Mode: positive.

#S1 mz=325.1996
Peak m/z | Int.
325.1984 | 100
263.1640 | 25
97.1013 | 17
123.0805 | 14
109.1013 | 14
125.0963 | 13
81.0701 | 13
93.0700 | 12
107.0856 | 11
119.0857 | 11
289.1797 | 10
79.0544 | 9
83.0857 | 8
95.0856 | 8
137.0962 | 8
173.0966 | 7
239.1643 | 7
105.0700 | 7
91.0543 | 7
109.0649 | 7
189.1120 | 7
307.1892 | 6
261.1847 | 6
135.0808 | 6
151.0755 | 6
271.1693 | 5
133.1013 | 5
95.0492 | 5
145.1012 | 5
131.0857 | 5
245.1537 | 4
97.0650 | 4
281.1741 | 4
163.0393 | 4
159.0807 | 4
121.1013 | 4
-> Not annotated. Elutes at 11.0 min.

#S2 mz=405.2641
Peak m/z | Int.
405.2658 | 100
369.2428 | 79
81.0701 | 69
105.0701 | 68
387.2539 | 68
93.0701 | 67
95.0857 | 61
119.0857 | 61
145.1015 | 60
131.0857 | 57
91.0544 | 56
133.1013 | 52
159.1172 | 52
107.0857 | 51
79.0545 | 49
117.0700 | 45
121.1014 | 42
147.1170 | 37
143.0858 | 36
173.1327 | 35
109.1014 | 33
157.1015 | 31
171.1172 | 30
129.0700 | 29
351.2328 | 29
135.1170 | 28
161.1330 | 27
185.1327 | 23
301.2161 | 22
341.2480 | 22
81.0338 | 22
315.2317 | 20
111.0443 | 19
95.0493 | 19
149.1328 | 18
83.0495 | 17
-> Level 3: related to the [M+H]+ ion of Bufalin, CC12CCC(O)CC1CCC1C2CCC2(C)C(c3ccc(=O)oc3)CCC12O, with +H2O (+18.0106 Da). (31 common, 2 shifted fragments) That gives C24H37O5+. Reads as water added: a hydrated form, or a less dehydrated ion of the same compound. Treat the relationship as a lead only. Elutes at 11.0 min.
Peak assignments: 79.0545 = C6H7+; 81.0701 = C6H9+; 91.0544 = C7H7+; 93.0701 = C7H9+; 95.0857 = C7H11+; 105.0701 = C8H9+; 107.0857 = C8H11+; 109.1014 = C8H13+; 117.0700 = C9H9+; 119.0857 = C9H11+; 129.0700 = C10H9+; 131.0857 = C10H11+; 133.1013 = C10H13+; 135.1170 = C10H15+; 143.0858 = C11H11+; 145.1015 = C11H13+; 147.1170 = C11H15+; 149.1328 = C11H17+; 157.1015 = C12H13+; 159.1172 = C12H15+; 161.1330 = C12H17+; 171.1172 = C13H15+; 173.1327 = C13H17+; 185.1327 = C14H17+; 351.2328 = C24H31O2+ (loss of 3 H2O); 369.2428 = C24H33O3+ (loss of 2 H2O); 387.2539 = C24H35O4+ (loss of H2O); 405.2658 = precursor

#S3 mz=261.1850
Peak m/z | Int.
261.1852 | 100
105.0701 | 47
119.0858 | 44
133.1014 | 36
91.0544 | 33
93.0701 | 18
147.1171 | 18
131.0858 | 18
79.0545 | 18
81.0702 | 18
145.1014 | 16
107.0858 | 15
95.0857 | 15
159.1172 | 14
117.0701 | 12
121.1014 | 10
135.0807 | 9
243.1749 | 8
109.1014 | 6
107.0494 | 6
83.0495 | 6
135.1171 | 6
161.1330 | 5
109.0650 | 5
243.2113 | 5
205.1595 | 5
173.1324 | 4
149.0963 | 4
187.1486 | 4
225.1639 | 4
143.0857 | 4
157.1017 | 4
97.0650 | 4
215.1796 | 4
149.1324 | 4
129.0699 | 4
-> The ion is C17H25O2+. Elutes at 11.0 min.
Peak assignments: 79.0545 = C6H7+; 81.0702 = C6H9+; 83.0495 = C5H7O+; 91.0544 = C7H7+; 93.0701 = C7H9+; 95.0857 = C7H11+; 97.0650 = C6H9O+; 105.0701 = C8H9+; 107.0494 = C7H7O+; 107.0858 = C8H11+; 109.0650 = C7H9O+; 109.1014 = C8H13+; 117.0701 = C9H9+; 119.0858 = C9H11+; 129.0699 = C10H9+; 131.0858 = C10H11+; 133.1014 = C10H13+; 135.0807 = C9H11O+; 135.1171 = C10H15+; 143.0857 = C11H11+; 145.1014 = C11H13+; 147.1171 = C11H15+; 149.0963 = C10H13O+; 149.1324 = C11H17+; 157.1017 = C12H13+; 159.1172 = C12H15+; 161.1330 = C12H17+; 173.1324 = C13H17+ (loss of C4H8O2); 187.1486 = C14H19+ (loss of C3H6O2); 205.1595 = C14H21O+ (loss of C3H4O); 215.1796 = C16H23+ (loss of CH2O2); 225.1639 = C17H21+ (loss of 2 H2O); 243.1749 = C17H23O+ (loss of H2O); 261.1852 = precursor

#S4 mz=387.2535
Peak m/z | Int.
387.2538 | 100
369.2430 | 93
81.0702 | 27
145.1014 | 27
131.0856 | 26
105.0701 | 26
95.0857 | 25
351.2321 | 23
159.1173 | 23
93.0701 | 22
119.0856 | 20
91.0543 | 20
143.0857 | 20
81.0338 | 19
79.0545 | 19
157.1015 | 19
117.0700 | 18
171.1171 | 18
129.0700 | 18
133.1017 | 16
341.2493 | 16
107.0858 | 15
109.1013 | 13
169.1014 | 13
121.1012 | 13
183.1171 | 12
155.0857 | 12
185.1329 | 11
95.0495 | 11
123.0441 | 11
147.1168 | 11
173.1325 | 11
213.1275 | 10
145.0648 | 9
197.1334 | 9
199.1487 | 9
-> The ion is C24H35O4+. Elutes at 11.0 min.
Peak assignments: 79.0545 = C6H7+; 81.0338 = C5H5O+; 81.0702 = C6H9+; 91.0543 = C7H7+; 93.0701 = C7H9+; 95.0495 = C6H7O+; 95.0857 = C7H11+; 105.0701 = C8H9+; 107.0858 = C8H11+; 109.1013 = C8H13+; 117.0700 = C9H9+; 119.0856 = C9H11+; 123.0441 = C7H7O2+; 129.0700 = C10H9+; 131.0856 = C10H11+; 133.1017 = C10H13+; 143.0857 = C11H11+; 145.0648 = C10H9O+; 145.1014 = C11H13+; 147.1168 = C11H15+; 155.0857 = C12H11+; 157.1015 = C12H13+; 159.1173 = C12H15+; 169.1014 = C13H13+; 171.1171 = C13H15+; 173.1325 = C13H17+; 183.1171 = C14H15+; 185.1329 = C14H17+; 197.1334 = C15H17+; 199.1487 = C15H19+; 213.1275 = C15H17O+; 341.2493 = C23H33O2+ (loss of CH2O2); 351.2321 = C24H31O2+ (loss of 2 H2O); 369.2430 = C24H33O3+ (loss of H2O); 387.2538 = precursor

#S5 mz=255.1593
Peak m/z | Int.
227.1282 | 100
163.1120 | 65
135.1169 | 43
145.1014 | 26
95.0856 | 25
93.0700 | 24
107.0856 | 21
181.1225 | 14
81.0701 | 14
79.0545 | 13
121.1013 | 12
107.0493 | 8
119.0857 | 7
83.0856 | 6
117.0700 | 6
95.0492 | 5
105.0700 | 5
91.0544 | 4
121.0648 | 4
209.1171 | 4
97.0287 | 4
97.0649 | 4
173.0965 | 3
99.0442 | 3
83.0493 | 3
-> Ion C14H23O4+, likely [M+H]+ of C14H22O4; structure open. Elutes at 11.0 min.
Peak assignments: 79.0545 = C6H7+; 81.0701 = C6H9+; 83.0856 = C6H11+; 91.0544 = C7H7+; 93.0700 = C7H9+; 95.0492 = C6H7O+; 95.0856 = C7H11+; 105.0700 = C8H9+; 107.0493 = C7H7O+; 107.0856 = C8H11+; 117.0700 = C9H9+; 119.0857 = C9H11+; 121.0648 = C8H9O+; 135.1169 = C10H15+; 145.1014 = C11H13+; 163.1120 = C11H15O+ (loss of C3H8O3); 181.1225 = C11H17O2+ (loss of C3H6O2); 227.1282 = C12H19O4+ (loss of C2H4)

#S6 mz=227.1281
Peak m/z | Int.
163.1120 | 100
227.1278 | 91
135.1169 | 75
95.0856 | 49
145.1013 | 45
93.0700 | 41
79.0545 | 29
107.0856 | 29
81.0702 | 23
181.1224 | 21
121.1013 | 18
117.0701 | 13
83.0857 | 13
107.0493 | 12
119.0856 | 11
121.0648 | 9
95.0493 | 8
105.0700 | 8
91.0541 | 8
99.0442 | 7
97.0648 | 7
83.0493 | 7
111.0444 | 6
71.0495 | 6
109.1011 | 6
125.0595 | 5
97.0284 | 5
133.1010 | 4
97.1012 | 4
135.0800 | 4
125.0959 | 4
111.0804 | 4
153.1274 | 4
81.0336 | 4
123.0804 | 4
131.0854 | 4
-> The ion is C12H19O4+. Co-elutes with S5, which gives this ion as a fragment: possibly formed in the source. Elutes at 11.0 min.
Peak assignments: 71.0495 = C4H7O+; 79.0545 = C6H7+; 81.0702 = C6H9+; 83.0493 = C5H7O+; 83.0857 = C6H11+; 91.0541 = C7H7+; 93.0700 = C7H9+; 95.0493 = C6H7O+; 95.0856 = C7H11+; 97.0284 = C5H5O2+; 97.0648 = C6H9O+; 97.1012 = C7H13+; 99.0442 = C5H7O2+; 105.0700 = C8H9+; 107.0493 = C7H7O+; 107.0856 = C8H11+; 109.1011 = C8H13+; 111.0444 = C6H7O2+; 117.0701 = C9H9+; 119.0856 = C9H11+; 121.0648 = C8H9O+; 125.0595 = C7H9O2+; 133.1010 = C10H13+ (loss of C2H6O4); 135.0800 = C9H11O+ (loss of C3H8O3); 135.1169 = C10H15+ (loss of C2H4O4); 145.1013 = C11H13+ (loss of CH6O4); 163.1120 = C11H15O+ (loss of CH2O2 + H2O); 181.1224 = C11H17O2+ (loss of CH2O2); 227.1278 = precursor

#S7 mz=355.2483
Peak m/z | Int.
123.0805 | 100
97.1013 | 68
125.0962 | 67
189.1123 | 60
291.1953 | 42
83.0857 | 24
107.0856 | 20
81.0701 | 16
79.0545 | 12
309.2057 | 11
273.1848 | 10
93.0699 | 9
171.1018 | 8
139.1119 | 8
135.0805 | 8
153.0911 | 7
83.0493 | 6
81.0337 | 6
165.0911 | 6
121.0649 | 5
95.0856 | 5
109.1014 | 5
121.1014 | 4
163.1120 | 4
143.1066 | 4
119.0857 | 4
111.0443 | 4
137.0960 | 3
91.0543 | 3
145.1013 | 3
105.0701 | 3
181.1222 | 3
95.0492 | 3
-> Ion C20H35O5+, likely [M+H]+ of C20H34O5; structure open. Elutes at 11.1 min.
Peak assignments: 79.0545 = C6H7+; 81.0337 = C5H5O+; 81.0701 = C6H9+; 83.0493 = C5H7O+; 83.0857 = C6H11+; 93.0699 = C7H9+; 95.0856 = C7H11+; 97.1013 = C7H13+; 107.0856 = C8H11+; 109.1014 = C8H13+; 111.0443 = C6H7O2+; 119.0857 = C9H11+; 121.0649 = C8H9O+; 123.0805 = C8H11O+; 125.0962 = C8H13O+; 135.0805 = C9H11O+; 139.1119 = C9H15O+; 143.1066 = C8H15O2+; 153.0911 = C9H13O2+; 163.1120 = C11H15O+; 165.0911 = C10H13O2+; 171.1018 = C9H15O3+; 189.1123 = C9H17O4+; 273.1848 = C18H25O2+ (loss of C2H10O3); 291.1953 = C18H27O3+ (loss of C2H8O2); 309.2057 = C18H29O4+ (loss of C2H6O)

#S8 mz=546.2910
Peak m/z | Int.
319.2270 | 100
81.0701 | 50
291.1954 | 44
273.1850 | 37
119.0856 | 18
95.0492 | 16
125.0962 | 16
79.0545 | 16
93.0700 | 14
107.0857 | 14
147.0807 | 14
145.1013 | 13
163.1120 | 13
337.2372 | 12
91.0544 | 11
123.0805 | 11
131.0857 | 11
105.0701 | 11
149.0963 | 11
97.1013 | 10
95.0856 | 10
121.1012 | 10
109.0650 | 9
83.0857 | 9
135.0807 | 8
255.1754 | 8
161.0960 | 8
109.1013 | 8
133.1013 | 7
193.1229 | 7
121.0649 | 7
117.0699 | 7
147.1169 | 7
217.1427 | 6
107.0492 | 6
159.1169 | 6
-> Ion C26H44NO11+, likely [M+NH4]+ of C26H40O11; structure open. Elutes at 11.1 min.
Peak assignments: 79.0545 = C6H7+; 81.0701 = C6H9+; 83.0857 = C6H11+; 91.0544 = C7H7+; 93.0700 = C7H9+; 95.0492 = C6H7O+; 95.0856 = C7H11+; 97.1013 = C7H13+; 105.0701 = C8H9+; 107.0492 = C7H7O+; 107.0857 = C8H11+; 109.0650 = C7H9O+; 109.1013 = C8H13+; 117.0699 = C9H9+; 119.0856 = C9H11+; 121.0649 = C8H9O+; 123.0805 = C8H11O+; 125.0962 = C8H13O+; 131.0857 = C10H11+; 133.1013 = C10H13+; 135.0807 = C9H11O+; 145.1013 = C11H13+; 147.0807 = C10H11O+; 147.1169 = C11H15+; 149.0963 = C10H13O+; 159.1169 = C12H15+; 161.0960 = C11H13O+; 163.1120 = C11H15O+; 193.1229 = C12H17O2+; 217.1427 = C11H21O4+; 255.1754 = C18H23O+; 273.1850 = C18H25O2+; 291.1954 = C18H27O3+; 319.2270 = C20H31O3+; 337.2372 = C20H33O4+

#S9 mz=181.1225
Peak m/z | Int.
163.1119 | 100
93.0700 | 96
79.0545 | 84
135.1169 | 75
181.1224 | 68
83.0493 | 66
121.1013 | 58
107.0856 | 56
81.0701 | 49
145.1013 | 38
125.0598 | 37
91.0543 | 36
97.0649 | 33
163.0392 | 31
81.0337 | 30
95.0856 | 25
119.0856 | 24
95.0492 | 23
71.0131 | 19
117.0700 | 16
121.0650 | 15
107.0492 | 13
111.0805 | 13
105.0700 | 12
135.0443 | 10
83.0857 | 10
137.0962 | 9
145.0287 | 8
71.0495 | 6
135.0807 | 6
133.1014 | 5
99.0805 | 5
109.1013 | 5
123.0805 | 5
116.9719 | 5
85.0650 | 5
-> The ion is C11H17O2+. Elutes at 11.1 min.
Peak assignments: 71.0131 = C3H3O2+; 71.0495 = C4H7O+; 79.0545 = C6H7+; 81.0337 = C5H5O+; 81.0701 = C6H9+; 83.0493 = C5H7O+ (loss of C6H10O); 83.0857 = C6H11+ (loss of C5H6O2); 85.0650 = C5H9O+ (loss of C6H8O); 91.0543 = C7H7+ (loss of C4H10O2); 93.0700 = C7H9+ (loss of C4H8O2); 95.0492 = C6H7O+ (loss of C5H10O); 95.0856 = C7H11+ (loss of C4H6O2); 97.0649 = C6H9O+ (loss of C5H8O); 99.0805 = C6H11O+ (loss of C5H6O); 105.0700 = C8H9+ (loss of C3H8O2); 107.0492 = C7H7O+ (loss of C4H10O); 107.0856 = C8H11+ (loss of C3H6O2); 109.1013 = C8H13+ (loss of C3H4O2); 111.0805 = C7H11O+ (loss of C4H6O); 117.0700 = C9H9+ (loss of C2H8O2); 119.0856 = C9H11+ (loss of C2H6O2); 121.0650 = C8H9O+ (loss of C3H8O); 123.0805 = C8H11O+ (loss of C3H6O); 125.0598 = C7H9O2+ (loss of C4H8); 133.1014 = C10H13+ (loss of CH4O2); 135.0807 = C9H11O+ (loss of C2H6O); 135.1169 = C10H15+ (loss of CH2O2); 137.0962 = C9H13O+ (loss of C2H4O); 145.1013 = C11H13+ (loss of 2 H2O); 163.1119 = C11H15O+ (loss of H2O); 181.1224 = precursor

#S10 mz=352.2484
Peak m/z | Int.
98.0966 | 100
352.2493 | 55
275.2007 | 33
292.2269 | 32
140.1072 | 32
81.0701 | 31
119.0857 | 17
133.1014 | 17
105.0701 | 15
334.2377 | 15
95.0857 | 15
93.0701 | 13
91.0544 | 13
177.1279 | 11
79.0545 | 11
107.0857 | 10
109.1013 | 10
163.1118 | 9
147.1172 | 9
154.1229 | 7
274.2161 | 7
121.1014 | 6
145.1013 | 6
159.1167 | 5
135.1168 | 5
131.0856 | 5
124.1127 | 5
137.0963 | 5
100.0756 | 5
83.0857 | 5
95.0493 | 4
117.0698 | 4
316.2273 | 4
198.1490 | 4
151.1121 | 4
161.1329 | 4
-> The ion is C20H34NO4+. Elutes at 11.1 min.
Peak assignments: 79.0545 = C6H7+; 81.0701 = C6H9+; 83.0857 = C6H11+; 91.0544 = C7H7+; 93.0701 = C7H9+; 95.0493 = C6H7O+; 95.0857 = C7H11+; 98.0966 = C6H12N+; 100.0756 = C5H10NO+; 105.0701 = C8H9+; 107.0857 = C8H11+; 109.1013 = C8H13+; 117.0698 = C9H9+; 119.0857 = C9H11+; 124.1127 = C8H14N+; 131.0856 = C10H11+; 133.1014 = C10H13+; 135.1168 = C10H15+; 137.0963 = C9H13O+; 140.1072 = C8H14NO+; 145.1013 = C11H13+; 147.1172 = C11H15+; 154.1229 = C9H16NO+; 159.1167 = C12H15+; 163.1118 = C11H15O+; 177.1279 = C12H17O+; 198.1490 = C11H20NO2+; 274.2161 = C18H28NO+ (loss of C2H6O3); 275.2007 = C18H27O2+ (loss of C2H7NO2); 292.2269 = C18H30NO2+ (loss of C2H4O2); 316.2273 = C20H30NO2+ (loss of 2 H2O); 334.2377 = C20H32NO3+ (loss of H2O); 352.2493 = precursor

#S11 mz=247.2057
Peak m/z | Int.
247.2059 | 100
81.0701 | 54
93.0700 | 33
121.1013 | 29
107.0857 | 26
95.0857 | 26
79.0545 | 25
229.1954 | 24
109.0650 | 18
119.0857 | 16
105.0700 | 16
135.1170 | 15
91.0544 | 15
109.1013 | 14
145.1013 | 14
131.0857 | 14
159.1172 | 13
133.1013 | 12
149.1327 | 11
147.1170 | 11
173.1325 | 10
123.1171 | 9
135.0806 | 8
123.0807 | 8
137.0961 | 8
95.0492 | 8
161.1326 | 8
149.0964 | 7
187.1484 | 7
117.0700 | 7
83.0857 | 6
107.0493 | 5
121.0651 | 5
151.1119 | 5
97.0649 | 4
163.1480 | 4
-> The ion is C17H27O+. Elutes at 11.1 min.
Peak assignments: 79.0545 = C6H7+; 81.0701 = C6H9+; 83.0857 = C6H11+; 91.0544 = C7H7+; 93.0700 = C7H9+; 95.0492 = C6H7O+; 95.0857 = C7H11+; 97.0649 = C6H9O+; 105.0700 = C8H9+; 107.0493 = C7H7O+; 107.0857 = C8H11+; 109.0650 = C7H9O+; 109.1013 = C8H13+; 117.0700 = C9H9+; 119.0857 = C9H11+; 121.0651 = C8H9O+; 123.0807 = C8H11O+; 123.1171 = C9H15+; 131.0857 = C10H11+; 133.1013 = C10H13+; 135.0806 = C9H11O+; 135.1170 = C10H15+; 137.0961 = C9H13O+; 145.1013 = C11H13+; 147.1170 = C11H15+; 149.0964 = C10H13O+ (loss of C7H14); 149.1327 = C11H17+ (loss of C6H10O); 151.1119 = C10H15O+ (loss of C7H12); 159.1172 = C12H15+ (loss of C5H12O); 161.1326 = C12H17+ (loss of C5H10O); 163.1480 = C12H19+ (loss of C5H8O); 173.1325 = C13H17+ (loss of C4H10O); 187.1484 = C14H19+ (loss of C3H8O); 229.1954 = C17H25+ (loss of H2O); 247.2059 = precursor

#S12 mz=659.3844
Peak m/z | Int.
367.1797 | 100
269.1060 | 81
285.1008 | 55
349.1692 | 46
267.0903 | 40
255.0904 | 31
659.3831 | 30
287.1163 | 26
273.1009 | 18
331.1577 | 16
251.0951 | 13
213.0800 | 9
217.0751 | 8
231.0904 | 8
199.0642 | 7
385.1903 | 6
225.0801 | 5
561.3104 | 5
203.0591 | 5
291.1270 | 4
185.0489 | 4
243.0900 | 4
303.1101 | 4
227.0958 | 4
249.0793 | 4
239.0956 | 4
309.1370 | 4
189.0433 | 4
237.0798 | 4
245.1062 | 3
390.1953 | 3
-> No confident match or formula. Elutes at 11.1 min.

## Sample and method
Organism listed for the study: Solanum lycopersicum
Mass spectrometer: Q Exactive
Preparation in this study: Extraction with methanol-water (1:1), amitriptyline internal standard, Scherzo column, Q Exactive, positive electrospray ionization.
Sample metadata: method: Scherzo column, positive ESI, Q Exactive; extract: methanol-water (1:1)
Project: Tomato Endophyte Positive Mode
Keywords: Tomato, Endophyte
